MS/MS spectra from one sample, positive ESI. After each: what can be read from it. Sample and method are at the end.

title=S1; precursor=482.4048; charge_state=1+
(57.070,3)
(68.941,13)
(71.086,2)
(89.060,100)
(133.086,50)
(177.113,15)
(194.118,2)
(195.104,2)
(195.123,8) C8H19O5+
(195.175,1)
(239.149,2)
(283.175,54) C12H27O7+
Call: Likely formula C25H52O7 ([M+NH4]+, ion C25H56NO7+). Class: Organooxygen compounds.
Possible structures for C25H52O7 [M+NH4]+ (probability): CCCCCCCCCCCCCOCCOCCOCCOCCOCCOCCO: 0.28; CCCCCCCCCCCC(C)OCCOCCOCCOCCOCCOCCO (in silico): 0.06; not listed: 0.66

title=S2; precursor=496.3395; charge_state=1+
(57.070,1)
(60.081,8) C3H10N+
(71.073,2)
(71.086,1)
(86.097,27) C5H12N+
(104.107,73) C5H14NO+
(105.110,3)
(125.000,13) C2H6O4P+
(184.074,100) C5H15NO4P+
(195.175,1)
(313.274,2)
(478.330,4) C24H49NO6P+ (loss of H2O)
(496.341,18) precursor
Call: Fragments are those of a lysophosphatidylcholine. Mass fits LPC 16:0, C24H50NO7P, as [M+H]+. The spectrum gives chain length, not branching or attachment site.

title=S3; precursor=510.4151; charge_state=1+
(57.070,4) C4H9+
(59.049,16) C3H7O+
(71.086,5) C5H11+
(85.101,2)
(91.054,100) C7H7+
(95.086,3)
(115.076,9) C6H11O2+
(117.091,4)
(119.086,2)
(131.085,3)
(194.117,2)
(195.122,3)
(269.247,40) C17H33O2+
(270.251,2)
Call: The ion is C30H56NO5+. Class: Benzene and substituted derivatives.

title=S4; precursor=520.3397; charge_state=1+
(60.081,11) C3H10N+
(67.054,1)
(71.073,3)
(81.070,1)
(86.096,37) C5H12N+
(95.085,1)
(104.107,93) C5H14NO+
(125.000,21) C2H6O4P+
(184.073,100) C5H15NO4P+
(194.117,2)
(195.139,2)
(195.174,1)
(502.326,6)
(520.340,27) precursor
Call: lysophosphatidylcholine; LPC 18:2; C26H50NO7P; [M+H]+.

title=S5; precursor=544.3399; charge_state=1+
(60.081,12) C3H10N+
(67.054,2)
(71.073,3)
(86.096,43) C5H12N+
(91.054,2)
(104.107,79) C5H14NO+
(105.111,2)
(125.000,21) C2H6O4P+
(184.074,100) C5H15NO4P+
(194.118,2)
(195.138,2)
(195.175,2)
(526.328,4)
(544.340,19) precursor
Call: [M+H]+ of LPC 20:4, C28H50NO7P (rule-based lipid annotation).

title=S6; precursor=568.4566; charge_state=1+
(57.034,3)
(57.070,3)
(59.049,14) C3H7O+
(65.039,2)
(71.086,3)
(85.101,2)
(91.054,100) C7H7+
(95.086,2)
(115.075,10) C6H11O2+
(117.091,3)
(119.085,3)
(131.085,5) C10H11+
(195.087,3)
(269.247,25) C17H33O2+
Call: Likely formula C33H58O6 ([M+NH4]+, ion C33H62NO6+).
Possible structures for C33H58O6 [M+NH4]+ (probability): CCCCCCCCCCCCCC(=O)OCC(C)OCC(C)OCC(C)OCC(C)OCc1ccccc1 (in silico): 0.07; CCCCCCCCCCCCCC(=O)OC(C)COC(C)COC(C)COC(C)COCc1ccccc1 (in silico): 0.03; not listed: 0.90

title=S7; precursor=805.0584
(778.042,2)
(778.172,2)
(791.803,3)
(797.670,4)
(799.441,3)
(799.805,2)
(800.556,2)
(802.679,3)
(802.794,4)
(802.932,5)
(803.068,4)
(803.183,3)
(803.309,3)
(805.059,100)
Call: No annotation.

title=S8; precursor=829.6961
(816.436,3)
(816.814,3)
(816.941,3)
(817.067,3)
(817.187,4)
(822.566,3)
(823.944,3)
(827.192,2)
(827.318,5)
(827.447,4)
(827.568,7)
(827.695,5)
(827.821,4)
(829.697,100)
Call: No annotation.

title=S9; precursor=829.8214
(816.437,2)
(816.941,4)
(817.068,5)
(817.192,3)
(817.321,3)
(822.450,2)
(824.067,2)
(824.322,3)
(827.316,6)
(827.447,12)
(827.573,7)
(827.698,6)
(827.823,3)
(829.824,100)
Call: No confident match or formula.
